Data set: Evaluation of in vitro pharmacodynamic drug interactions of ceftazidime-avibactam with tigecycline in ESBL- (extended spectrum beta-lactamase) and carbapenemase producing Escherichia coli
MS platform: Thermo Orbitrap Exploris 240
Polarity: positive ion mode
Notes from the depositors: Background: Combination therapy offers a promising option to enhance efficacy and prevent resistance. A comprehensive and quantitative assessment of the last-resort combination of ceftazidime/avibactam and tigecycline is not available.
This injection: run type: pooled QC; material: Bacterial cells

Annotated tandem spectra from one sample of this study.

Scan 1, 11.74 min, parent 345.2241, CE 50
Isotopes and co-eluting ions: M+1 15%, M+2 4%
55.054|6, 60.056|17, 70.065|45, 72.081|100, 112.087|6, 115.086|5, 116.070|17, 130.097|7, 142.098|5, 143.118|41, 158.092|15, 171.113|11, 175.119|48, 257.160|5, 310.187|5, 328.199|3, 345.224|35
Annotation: Likely formula C14H28N6O4 ([M+H]+, ion C14H29N6O4+). Confidence 1.00.
Candidates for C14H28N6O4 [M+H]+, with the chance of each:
  38% alanylvalylarginine, CC(N)C(=O)NC(C(=O)NC(CCCN=C(N)N)C(=O)O)C(C)C
  62% not listed
Peak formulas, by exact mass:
  55.054: C4H7+
  70.065: C4H8N+
  72.081: C4H10N+
  112.087: C5H10N3+
  115.086: C5H11N2O+
  116.070: C5H10NO2+
  130.097: C5H12N3O+
  142.098: C6H12N3O+
  143.118: C7H15N2O+
  158.092: C6H12N3O2+ (C8H17N3O2 lost)
  171.113: C8H15N2O2+ (C6H14N4O2 lost)
  175.119: C6H15N4O2+ (C8H14N2O2 lost)
  310.187: C14H24N5O3+ (H2O + NH3 lost)
  345.224: precursor

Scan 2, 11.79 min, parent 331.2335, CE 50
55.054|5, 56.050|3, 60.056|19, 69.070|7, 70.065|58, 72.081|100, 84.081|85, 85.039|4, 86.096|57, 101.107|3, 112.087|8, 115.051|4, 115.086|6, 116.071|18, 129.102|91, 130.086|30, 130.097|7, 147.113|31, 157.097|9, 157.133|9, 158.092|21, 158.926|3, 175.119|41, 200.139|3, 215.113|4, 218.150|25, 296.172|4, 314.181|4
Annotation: Likely formula C15H30N4O4 ([M+H]+, ion C15H31N4O4+). Confidence 0.97.
Peak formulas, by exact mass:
  55.054: C4H7+
  69.070: C5H9+
  70.065: C4H8N+
  72.081: C4H10N+
  84.081: C5H10N+
  86.096: C5H12N+
  112.087: C5H10N3+
  115.086: C5H11N2O+
  116.071: C5H10NO2+
  129.102: C6H13N2O+
  130.086: C6H12NO2+
  130.097: C5H12N3O+
  147.113: C6H15N2O2+ (C9H16N2O2 lost)
  157.097: C7H13N2O2+ (C8H18N2O2 lost)
  157.133: C8H17N2O+ (C7H14N2O3 lost)
  158.092: C6H12N3O2+ (C9H19NO2 lost)
  175.119: C6H15N4O2+ (C9H16O2 lost)
  215.113: C8H15N4O3+ (C7H16O lost)
  218.150: C9H20N3O3+ (C6H11NO lost)

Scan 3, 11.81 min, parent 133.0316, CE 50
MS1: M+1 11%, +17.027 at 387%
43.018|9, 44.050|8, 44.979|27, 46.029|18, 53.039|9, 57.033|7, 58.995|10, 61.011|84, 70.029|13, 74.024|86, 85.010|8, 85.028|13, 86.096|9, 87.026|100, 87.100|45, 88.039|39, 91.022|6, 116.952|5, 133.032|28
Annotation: Ion formula C5H9O2S+; adduct and structure open. Confidence 0.99.
Peak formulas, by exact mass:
  43.018: C2H3O+ (C3H6OS lost)
  44.979: CHS+ (C4H8O2 lost)
  53.039: C4H5+ (CH4O2S lost)
  57.033: C3H5O+ (C2H4OS lost)
  58.995: C2H3S+ (C3H6O2 lost)
  61.011: C2H5S+ (C3H4O2 lost)
  85.010: C4H5S+ (CH4O2 lost)
  85.028: C4H5O2+ (CH4S lost)
  87.026: C4H7S+ (CH2O2 lost)
  133.032: precursor
